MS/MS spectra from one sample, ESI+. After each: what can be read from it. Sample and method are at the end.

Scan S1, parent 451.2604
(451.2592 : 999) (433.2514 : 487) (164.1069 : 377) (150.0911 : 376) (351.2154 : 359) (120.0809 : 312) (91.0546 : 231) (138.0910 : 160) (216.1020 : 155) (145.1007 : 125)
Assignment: Ion formula C27H35N2O4+; adduct and structure open. It comes off at 185 s.
Peak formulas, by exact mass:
- 451.2592: precursor
- 433.2514: C27H33N2O3+ (H2O lost)
- 216.1020: C13H14NO2+
- 164.1069: C10H14NO+
- 150.0911: C9H12NO+
- 145.1007: C11H13+
- 138.0910: C8H12NO+
- 120.0809: C8H10N+
- 91.0546: C7H7+

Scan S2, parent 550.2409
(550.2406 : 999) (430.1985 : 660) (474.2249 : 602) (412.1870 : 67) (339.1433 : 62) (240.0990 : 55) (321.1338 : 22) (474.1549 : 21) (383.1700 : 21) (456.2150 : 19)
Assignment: C29H37NNaO8+; most likely C29H37NO8 as [M+Na]+. No structure assigned. Likely class: Isoindoles and derivatives. It comes off at 188 s.
Candidates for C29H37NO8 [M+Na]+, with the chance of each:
- 0.41 COC(=O)OC12C(=O)NC(Cc3ccccc3)C1C(C)C1(C)OC1C2C=CCC(C)C(=O)C(C)(O)CC=O
- 0.09 Cytochalasin Z19, C=C1C(C)C2C(Cc3ccccc3)NC(=O)C2(OC(=O)OC)C(C=CCC(C)C(=O)C(C)(O)CC=O)C1O
- 0.50 not listed
Peak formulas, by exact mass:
- 550.2406: precursor
- 474.2249: C27H33NNaO5+ (C2H4O3 lost)
- 430.1985: C25H29NNaO4+ (C4H8O4 lost)
- 412.1870: C22H29NaO6+•

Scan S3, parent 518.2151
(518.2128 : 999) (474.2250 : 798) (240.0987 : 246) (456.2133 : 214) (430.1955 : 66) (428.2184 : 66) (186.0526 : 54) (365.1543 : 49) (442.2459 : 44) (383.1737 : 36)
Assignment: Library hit: Cytochalasine; C28H33NO7; [M+Na]+; OC1(C)C=COC(=O)OC23C(O)=NC(Cc4ccccc4)C2C(C)C2(C)OC2C3C=CCC(C)C1=O. It comes off at 189 s.
Peak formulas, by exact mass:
- 518.2128: precursor
- 474.2250: C27H33NNaO5+ (CO2 lost)
- 365.1543: C26H21O2+ (C2H12NNaO5 lost)

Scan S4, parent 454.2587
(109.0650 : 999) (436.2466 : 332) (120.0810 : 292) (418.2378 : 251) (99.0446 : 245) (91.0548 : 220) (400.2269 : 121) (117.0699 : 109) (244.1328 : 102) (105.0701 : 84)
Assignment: Ion formula C27H36NO5+; adduct and structure open. It comes off at 189 s.
Peak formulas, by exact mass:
- 418.2378: C27H32NO3+ (2 H2O lost)
- 400.2269: C27H30NO2+ (3 H2O lost)
- 244.1328: C15H18NO2+
- 120.0810: C8H10N+
- 117.0699: C9H9+
- 109.0650: C7H9O+
- 105.0701: C8H9+
- 99.0446: C5H7O2+
- 91.0548: C7H7+

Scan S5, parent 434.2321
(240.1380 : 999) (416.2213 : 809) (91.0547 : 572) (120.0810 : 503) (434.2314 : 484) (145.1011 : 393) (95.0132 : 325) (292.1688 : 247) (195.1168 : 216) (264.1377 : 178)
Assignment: Ion formula C27H32NO4+; adduct and structure open. It comes off at 190 s.
Candidates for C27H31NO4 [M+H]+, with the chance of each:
- 0.12 Asperchalasin F, CC1=CC(=O)OC1C(C)CC=CC1=C2C(=O)NC(Cc3ccccc3)C2C(C)C(C)C1=O
- 0.88 not listed
Peak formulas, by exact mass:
- 434.2314: precursor
- 416.2213: C27H30NO3+ (H2O lost)
- 292.1688: C17H24O4+•
- 240.1380: C16H18NO+ (C11H14O3 lost)
- 195.1168: C15H15+
- 145.1011: C11H13+
- 120.0810: C8H10N+
- 95.0132: C5H3O2+
- 91.0547: C7H7+

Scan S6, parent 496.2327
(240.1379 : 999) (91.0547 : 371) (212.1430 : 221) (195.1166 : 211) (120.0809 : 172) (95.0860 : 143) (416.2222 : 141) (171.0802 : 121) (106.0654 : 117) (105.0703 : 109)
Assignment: Ion formula C28H34NO7+; adduct and structure open. It comes off at 190 s.
Peak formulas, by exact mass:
- 416.2222: C27H30NO3+ (CH4O4 lost)
- 240.1379: C16H18NO+
- 212.1430: C15H18N+
- 195.1166: C15H15+
- 171.0802: C12H11O+
- 120.0809: C8H10N+
- 106.0654: C7H8N+
- 105.0703: C8H9+
- 95.0860: C7H11+
- 91.0547: C7H7+

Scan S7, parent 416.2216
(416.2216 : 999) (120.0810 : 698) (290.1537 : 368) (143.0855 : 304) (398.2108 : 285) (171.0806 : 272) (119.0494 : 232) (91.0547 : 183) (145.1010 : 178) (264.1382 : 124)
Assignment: Ion formula C27H30NO3+; adduct and structure open. It comes off at 191 s.
Peak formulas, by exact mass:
- 416.2216: precursor
- 398.2108: C27H28NO2+ (H2O lost)
- 290.1537: C20H20NO+ (C7H10O2 lost)
- 264.1382: C18H18NO+ (C9H12O2 lost)
- 171.0806: C12H11O+
- 145.1010: C11H13+
- 143.0855: C11H11+
- 120.0810: C8H10N+
- 119.0494: C8H7O+
- 91.0547: C7H7+

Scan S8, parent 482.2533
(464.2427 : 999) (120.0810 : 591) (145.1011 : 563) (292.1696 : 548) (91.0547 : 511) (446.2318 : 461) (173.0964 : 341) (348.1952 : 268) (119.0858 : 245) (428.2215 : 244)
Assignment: Ion formula C28H36NO6+; adduct and structure open. It comes off at 191 s.
Peak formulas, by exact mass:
- 464.2427: C28H34NO5+ (H2O lost)
- 446.2318: C28H32NO4+ (2 H2O lost)
- 428.2215: C28H30NO3+ (3 H2O lost)
- 348.1952: C23H26NO2+ (C5H10O4 lost)
- 292.1696: C20H22NO+ (C8H14O5 lost)
- 173.0964: C12H13O+
- 145.1011: C11H13+
- 120.0810: C8H10N+
- 119.0858: C9H11+
- 91.0547: C7H7+

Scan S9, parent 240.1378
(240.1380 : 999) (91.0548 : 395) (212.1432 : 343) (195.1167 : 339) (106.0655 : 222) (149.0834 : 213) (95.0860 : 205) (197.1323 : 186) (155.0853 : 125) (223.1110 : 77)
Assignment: Best ion formula, uncertain: C16H18NO+. It comes off at 191 s.
Peak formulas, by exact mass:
- 240.1380: precursor
- 212.1432: C15H18N+ (CO lost)
- 197.1323: C15H17+ (HNCO lost)
- 195.1167: C15H15+ (CH3NO lost)
- 155.0853: C12H11+ (C4H7NO lost)
- 149.0834: C9H11NO+•
- 106.0655: C7H8N+ (C9H10O lost)
- 95.0860: C7H11+ (C9H7NO lost)
- 91.0548: C7H7+ (C9H11NO lost)

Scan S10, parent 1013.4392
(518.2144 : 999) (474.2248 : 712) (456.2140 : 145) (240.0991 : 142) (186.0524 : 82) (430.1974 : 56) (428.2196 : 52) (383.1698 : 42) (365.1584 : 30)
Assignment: Ion formula C56H66N2NaO14+; adduct and structure open. It comes off at 192 s.
Peak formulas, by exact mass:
- 456.2140: C27H31NNaO4+
- 428.2196: C26H31NNaO3+
- 240.0991: C13H15NNaO2+
- 186.0524: C9H9NNaO2+

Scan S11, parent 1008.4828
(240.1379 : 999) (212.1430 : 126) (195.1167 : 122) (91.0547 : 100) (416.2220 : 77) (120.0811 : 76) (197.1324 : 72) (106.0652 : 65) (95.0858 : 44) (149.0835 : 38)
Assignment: Ion formula C56H70N3O14+; adduct and structure open. Another ion of the same compound would help confirm this. It comes off at 192 s.
Peak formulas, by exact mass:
- 416.2220: C27H30NO3+
- 240.1379: C16H18NO+
- 212.1430: C15H18N+
- 197.1324: C15H17+
- 195.1167: C15H15+
- 120.0811: C8H10N+
- 106.0652: C7H8N+
- 95.0858: C7H11+
- 91.0547: C7H7+

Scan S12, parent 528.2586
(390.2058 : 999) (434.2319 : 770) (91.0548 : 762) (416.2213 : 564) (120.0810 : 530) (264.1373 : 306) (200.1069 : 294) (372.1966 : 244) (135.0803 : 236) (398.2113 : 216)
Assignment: C29H38NO8+; most likely C29H37NO8 as [M+H]+. No structure assigned. Likely class: Isoindoles and derivatives. It comes off at 194 s.
Candidates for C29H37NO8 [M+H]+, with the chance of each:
- 0.15 COC(=O)OC12C(=O)NC(Cc3ccccc3)C1C(C)C1(C)OC1C2C=CCC(C)C(=O)C(C)(O)CC=O
- 0.06 Cytochalasin Z19, C=C1C(C)C2C(Cc3ccccc3)NC(=O)C2(OC(=O)OC)C(C=CCC(C)C(=O)C(C)(O)CC=O)C1O
- 0.79 not listed
Peak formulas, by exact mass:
- 434.2319: C27H32NO4+ (C2H6O4 lost)
- 398.2113: C27H28NO2+ (C2H10O6 lost)
- 390.2058: C25H28NO3+ (C4H10O5 lost)
- 264.1373: C15H20O4+•
- 200.1069: C13H14NO+
- 135.0803: C9H11O+
- 120.0810: C8H10N+
- 91.0548: C7H7+

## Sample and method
Organism: Solanum tuberosum
MS platform: Orbitrap
Material: tuber skin (periderm)
Extract: methanol with 1% acetic acid
Repository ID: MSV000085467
